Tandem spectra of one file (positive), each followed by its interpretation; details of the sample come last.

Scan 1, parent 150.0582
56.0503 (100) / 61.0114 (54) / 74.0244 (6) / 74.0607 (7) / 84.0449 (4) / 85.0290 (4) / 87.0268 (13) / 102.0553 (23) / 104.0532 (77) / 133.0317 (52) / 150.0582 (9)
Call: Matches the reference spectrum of Methionine. Formula C5H11NO2S, ion [M+H]+, structure CSCCC(N)C(=O)O. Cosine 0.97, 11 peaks. Collision energy 27.5.
Annotated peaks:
  150.0582 precursor
  133.0317 C5H9O2S+ (NH3 lost)
  104.0532 C4H10NS+ (CH2O2 lost)
  102.0553 C4H8NO2+ (CH4S lost)
  87.0268 C4H7S+ (CH5NO2 lost)
  85.0290 C4H5O2+ (CH7NS lost)
  84.0449 C4H6NO+ (CH6OS lost)
  74.0607 C3H8NO+ (C2H4OS lost)
  74.0244 C2H4NO2+ (C3H8S lost)
  61.0114 C2H5S+ (C3H7NO2 lost)
  56.0503 C3H6N+ (C2H6O2S lost)

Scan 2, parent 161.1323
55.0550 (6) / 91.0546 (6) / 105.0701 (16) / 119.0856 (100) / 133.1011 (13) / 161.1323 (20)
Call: The ion is C12H17+. (p = 1.00). Collision energy 27.5.
Annotated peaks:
  161.1323 precursor
  133.1011 C10H13+ (C2H4 lost)
  119.0856 C9H11+ (C3H6 lost)
  105.0701 C8H9+ (C4H8 lost)
  91.0546 C7H7+ (C5H10 lost)
  55.0550 C4H7+

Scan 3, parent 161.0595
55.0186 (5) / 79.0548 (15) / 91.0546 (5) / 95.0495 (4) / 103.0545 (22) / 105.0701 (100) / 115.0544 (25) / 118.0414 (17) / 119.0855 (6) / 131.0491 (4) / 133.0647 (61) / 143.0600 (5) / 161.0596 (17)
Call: The ion is C10H9O2+. (p = 1.00). Collision energy 27.5.
Annotated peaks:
  161.0596 precursor
  133.0647 C9H9O+ (CO lost)
  131.0491 C9H7O+ (CH2O lost)
  118.0414 C8H6O+•
  115.0544 C9H7+ (CH2O2 lost)
  105.0701 C8H9+ (C2O2 lost)
  103.0545 C8H7+ (C2H2O2 lost)
  95.0495 C6H7O+ (C4H2O lost)
  91.0546 C7H7+ (C3H2O2 lost)
  79.0548 C6H7+ (C4H2O2 lost)
  55.0186 C3H3O+
Possible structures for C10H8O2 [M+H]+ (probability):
  Viburtinal, Cc1cocc2c(C=O)ccc1-2, p=0.09
  3-methyl-1-benzofuran-7-carbaldehyde, Cc1coc2c(C=O)cccc12, p=0.04
  something else, p=0.87

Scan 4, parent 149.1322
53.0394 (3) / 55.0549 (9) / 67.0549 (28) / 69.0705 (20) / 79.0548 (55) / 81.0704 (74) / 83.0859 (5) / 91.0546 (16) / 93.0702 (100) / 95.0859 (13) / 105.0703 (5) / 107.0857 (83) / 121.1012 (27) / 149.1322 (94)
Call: The ion is C11H17+. (p = 1.00). Collision energy 27.5.
Annotated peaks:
  149.1322 precursor
  121.1012 C9H13+ (C2H4 lost)
  107.0857 C8H11+ (C3H6 lost)
  105.0703 C8H9+ (C3H8 lost)
  95.0859 C7H11+ (C4H6 lost)
  93.0702 C7H9+ (C4H8 lost)
  91.0546 C7H7+ (C4H10 lost)
  83.0859 C6H11+ (C5H6 lost)
  81.0704 C6H9+ (C5H8 lost)
  79.0548 C6H7+ (C5H10 lost)
  69.0705 C5H9+ (C6H8 lost)
  67.0549 C5H7+ (C6H10 lost)
  55.0549 C4H7+ (C7H10 lost)

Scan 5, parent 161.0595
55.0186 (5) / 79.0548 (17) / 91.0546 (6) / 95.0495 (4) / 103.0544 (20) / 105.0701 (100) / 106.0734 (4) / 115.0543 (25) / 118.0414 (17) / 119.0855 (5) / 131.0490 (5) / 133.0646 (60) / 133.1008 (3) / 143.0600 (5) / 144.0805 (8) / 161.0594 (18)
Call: The ion is C10H9O2+. (p = 1.00). Collision energy 27.5.
Annotated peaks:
  161.0594 precursor
  133.0646 C9H9O+ (CO lost)
  131.0490 C9H7O+ (CH2O lost)
  118.0414 C8H6O+•
  115.0543 C9H7+ (CH2O2 lost)
  105.0701 C8H9+ (C2O2 lost)
  103.0544 C8H7+ (C2H2O2 lost)
  91.0546 C7H7+ (C3H2O2 lost)
  79.0548 C6H7+ (C4H2O2 lost)
  55.0186 C3H3O+
Possible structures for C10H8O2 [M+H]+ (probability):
  Viburtinal, Cc1cocc2c(C=O)ccc1-2, p=0.09
  3-methyl-1-benzofuran-7-carbaldehyde, Cc1coc2c(C=O)cccc12, p=0.04
  something else, p=0.87

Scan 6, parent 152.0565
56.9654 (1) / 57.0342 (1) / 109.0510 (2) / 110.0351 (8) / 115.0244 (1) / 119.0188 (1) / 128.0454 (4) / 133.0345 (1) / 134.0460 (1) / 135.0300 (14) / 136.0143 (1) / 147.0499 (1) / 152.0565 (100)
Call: guanine, C5H5N5O, [M+H]+, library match (level 2). SMILES Nc1nc(=O)c2[nH]cnc2[nH]1. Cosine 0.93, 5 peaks. Collision energy 27.5.
Annotated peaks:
  152.0565 precursor
  135.0300 C5H3N4O+ (NH3 lost)
  134.0460 C5H4N5+ (H2O lost)
  110.0351 C4H4N3O+ (CH2N2 lost)
  109.0510 C4H5N4+ (HNCO lost)

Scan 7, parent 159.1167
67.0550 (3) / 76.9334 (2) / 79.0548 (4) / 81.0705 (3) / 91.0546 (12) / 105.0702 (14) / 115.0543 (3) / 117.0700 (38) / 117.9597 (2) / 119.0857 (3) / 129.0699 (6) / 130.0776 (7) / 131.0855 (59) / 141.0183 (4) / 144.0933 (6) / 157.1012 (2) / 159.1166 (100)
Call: The ion is C12H15+. (p = 1.00). Collision energy 27.5.
Annotated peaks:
  159.1166 precursor
  144.0933 C11H12+•
  131.0855 C10H11+ (C2H4 lost)
  130.0776 C10H10+•
  129.0699 C10H9+ (C2H6 lost)
  119.0857 C9H11+ (C3H4 lost)
  117.0700 C9H9+ (C3H6 lost)
  115.0543 C9H7+ (C3H8 lost)
  105.0702 C8H9+ (C4H6 lost)
  91.0546 C7H7+ (C5H8 lost)
  81.0705 C6H9+ (C6H6 lost)
  79.0548 C6H7+ (C6H8 lost)
  67.0550 C5H7+ (C7H8 lost)

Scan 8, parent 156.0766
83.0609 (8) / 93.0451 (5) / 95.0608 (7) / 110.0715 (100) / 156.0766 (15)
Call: C6H9N3O2, seen as [M+H]+. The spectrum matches histidine, NC(Cc1cnc[nH]1)C(=O)O (MSI level 2). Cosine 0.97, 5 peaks. Collision energy 27.5.
Annotated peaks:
  156.0766 precursor
  110.0715 C5H8N3+ histidine immonium
  95.0608 C5H7N2+ (CH3NO2 lost)
  93.0451 C5H5N2+ (CH5NO2 lost)
  83.0609 C4H7N2+ (C2H3NO2 lost)

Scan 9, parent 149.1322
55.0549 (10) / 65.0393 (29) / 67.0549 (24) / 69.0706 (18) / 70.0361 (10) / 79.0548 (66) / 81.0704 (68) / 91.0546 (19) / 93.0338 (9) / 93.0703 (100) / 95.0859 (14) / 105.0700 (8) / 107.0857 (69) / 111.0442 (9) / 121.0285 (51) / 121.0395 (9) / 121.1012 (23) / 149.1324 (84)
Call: The ion is C11H17+. (p = 1.00). Collision energy 27.5.
Annotated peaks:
  149.1324 precursor
  121.1012 C9H13+ (C2H4 lost)
  107.0857 C8H11+ (C3H6 lost)
  105.0700 C8H9+ (C3H8 lost)
  95.0859 C7H11+ (C4H6 lost)
  93.0703 C7H9+ (C4H8 lost)
  91.0546 C7H7+ (C4H10 lost)
  81.0704 C6H9+ (C5H8 lost)
  79.0548 C6H7+ (C5H10 lost)
  69.0706 C5H9+ (C6H8 lost)
  67.0549 C5H7+ (C6H10 lost)
  65.0393 C5H5+ (C6H12 lost)
  55.0549 C4H7+ (C7H10 lost)

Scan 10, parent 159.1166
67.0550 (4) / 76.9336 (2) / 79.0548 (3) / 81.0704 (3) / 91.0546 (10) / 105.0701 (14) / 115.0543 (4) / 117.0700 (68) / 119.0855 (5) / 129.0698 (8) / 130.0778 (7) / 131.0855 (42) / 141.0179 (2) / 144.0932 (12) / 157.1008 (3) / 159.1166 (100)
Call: The ion is C12H15+. (p = 1.00). Collision energy 27.5.
Annotated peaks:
  159.1166 precursor
  144.0932 C11H12+•
  131.0855 C10H11+ (C2H4 lost)
  129.0698 C10H9+ (C2H6 lost)
  119.0855 C9H11+ (C3H4 lost)
  117.0700 C9H9+ (C3H6 lost)
  115.0543 C9H7+ (C3H8 lost)
  105.0701 C8H9+ (C4H6 lost)
  91.0546 C7H7+ (C5H8 lost)
  81.0704 C6H9+ (C6H6 lost)
  79.0548 C6H7+ (C6H8 lost)
  67.0550 C5H7+ (C7H8 lost)

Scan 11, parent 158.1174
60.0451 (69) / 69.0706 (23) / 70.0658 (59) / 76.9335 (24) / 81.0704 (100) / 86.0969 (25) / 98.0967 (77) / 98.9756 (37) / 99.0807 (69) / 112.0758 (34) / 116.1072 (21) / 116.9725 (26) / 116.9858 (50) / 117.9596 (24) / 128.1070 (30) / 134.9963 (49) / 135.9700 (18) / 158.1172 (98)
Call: Likely formula C8H15NO2 ([M+H]+, ion C8H16NO2+). (p = 0.86). Collision energy 27.5.
Annotated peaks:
  158.1172 precursor
  128.1070 C7H14NO+ (CH2O lost)
  116.1072 C6H14NO+ (C2H2O lost)
  112.0758 C6H10NO+ (C2H6O lost)
  99.0807 C6H11O+ (C2H5NO lost)
  98.0967 C6H12N+ (C2H4O2 lost)
  86.0969 C5H12N+ (C3H4O2 lost)
  81.0704 C6H9+ (C2H7NO2 lost)
  70.0658 C4H8N+ (C4H8O2 lost)
  69.0706 C5H9+ (C3H7NO2 lost)
  60.0451 C2H6NO+ (C6H10O lost)

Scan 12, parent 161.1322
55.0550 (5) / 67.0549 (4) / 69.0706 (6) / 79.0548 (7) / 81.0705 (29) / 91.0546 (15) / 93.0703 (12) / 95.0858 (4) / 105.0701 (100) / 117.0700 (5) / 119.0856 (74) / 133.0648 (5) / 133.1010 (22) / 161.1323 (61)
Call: The ion is C12H17+. (p = 0.99). Collision energy 27.5.
Annotated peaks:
  161.1323 precursor
  133.1010 C10H13+ (C2H4 lost)
  119.0856 C9H11+ (C3H6 lost)
  117.0700 C9H9+ (C3H8 lost)
  105.0701 C8H9+ (C4H8 lost)
  93.0703 C7H9+ (C5H8 lost)
  91.0546 C7H7+ (C5H10 lost)
  81.0705 C6H9+ (C6H8 lost)
  79.0548 C6H7+ (C6H10 lost)
  69.0706 C5H9+ (C7H8 lost)
  55.0550 C4H7+

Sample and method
Organism listed for the study: Coriandrum sativum
Acquired on: Q Exactive
Project: Reference metabolome of Coriandrum sativum, several tissues, redundant spectra removed
